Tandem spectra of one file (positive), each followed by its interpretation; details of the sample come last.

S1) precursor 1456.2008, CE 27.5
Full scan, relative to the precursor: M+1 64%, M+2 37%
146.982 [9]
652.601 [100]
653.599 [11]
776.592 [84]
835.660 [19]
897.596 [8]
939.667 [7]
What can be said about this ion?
Unassigned. Elutes at 14.8 min.

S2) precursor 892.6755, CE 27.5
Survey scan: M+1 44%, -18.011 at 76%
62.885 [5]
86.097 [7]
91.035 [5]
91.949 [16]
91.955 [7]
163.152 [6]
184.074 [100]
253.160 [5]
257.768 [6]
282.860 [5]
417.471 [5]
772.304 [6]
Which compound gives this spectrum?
Level 3: PC 44:5 | C52H94NO8P | [M+H]+. Elutes at 14.8 min.
Peak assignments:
- 86.097 C5H12N+
- 184.074 C5H15NO4P+
- 253.160 C18H21O+

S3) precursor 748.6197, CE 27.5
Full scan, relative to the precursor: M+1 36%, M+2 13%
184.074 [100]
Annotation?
Lipid PC O-34:0 (C42H86NO7P, [M+H]+); chains and positions are not fixed. Elutes at 14.8 min.
Peak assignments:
- 184.074 C5H15NO4P+

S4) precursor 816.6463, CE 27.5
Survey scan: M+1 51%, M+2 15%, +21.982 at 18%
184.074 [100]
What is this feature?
Ion C46H91NO8P+, likely [M+H]+ of C46H90NO8P; structure open. Likely class: Glycerophospholipids. Elutes at 15.0 min.
Peak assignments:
- 184.074 C5H15NO4P+

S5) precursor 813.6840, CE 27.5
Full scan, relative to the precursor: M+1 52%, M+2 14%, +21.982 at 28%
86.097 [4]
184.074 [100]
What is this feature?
Ion C47H94N2O6P+, likely [M+H]+ of C47H93N2O6P; structure open. Likely class: Sphingolipids. Elutes at 15.0 min.
Peak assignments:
- 86.097 C5H12N+
- 184.074 C5H15NO4P+

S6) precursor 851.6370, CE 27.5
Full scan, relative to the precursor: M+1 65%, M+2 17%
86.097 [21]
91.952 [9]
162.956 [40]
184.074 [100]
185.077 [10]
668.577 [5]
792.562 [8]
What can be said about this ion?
Lipid SM 42:2;O2 (C47H93N2O6P, [M+K]+); chains and positions are not fixed. This ion alone may not settle the call. Elutes at 14.9 min.
Peak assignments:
- 86.097 C5H12N+
- 162.956 C2H5KO4P+

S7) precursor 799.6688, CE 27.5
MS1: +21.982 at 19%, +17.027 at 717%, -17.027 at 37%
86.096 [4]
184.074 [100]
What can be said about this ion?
Level 3: SM 41:2;O2 | C46H91N2O6P | [M+H]+. Sum composition; the individual chains are not resolved. Elutes at 14.9 min.
Peak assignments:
- 86.096 C5H12N+
- 184.074 C5H15NO4P+

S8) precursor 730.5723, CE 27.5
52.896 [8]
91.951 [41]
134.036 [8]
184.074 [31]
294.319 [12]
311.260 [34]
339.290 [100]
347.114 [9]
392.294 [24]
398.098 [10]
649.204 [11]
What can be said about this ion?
The ion is C41H81NO7P+. Likely class: Glycerophospholipids. Elutes at 14.8 min.
Peak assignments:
- 184.074 C5H15NO4P+
- 311.260 C19H35O3+
- 339.290 C21H39O3+

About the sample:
Organism: Mus musculus
Instrument: Thermo Q Exactive Orbitrap
Study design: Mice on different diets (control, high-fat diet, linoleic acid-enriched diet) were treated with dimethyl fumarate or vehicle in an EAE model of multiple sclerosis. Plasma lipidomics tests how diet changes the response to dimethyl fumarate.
Material: blood plasma
Treatment: dimethyl fumarate
Medium: linoleic acid-enriched diet
This injection: diet: LA; chromatography: Reversed phase; Thermo Acclaim C30 (150 x 2.1mm,3um)
Dataset: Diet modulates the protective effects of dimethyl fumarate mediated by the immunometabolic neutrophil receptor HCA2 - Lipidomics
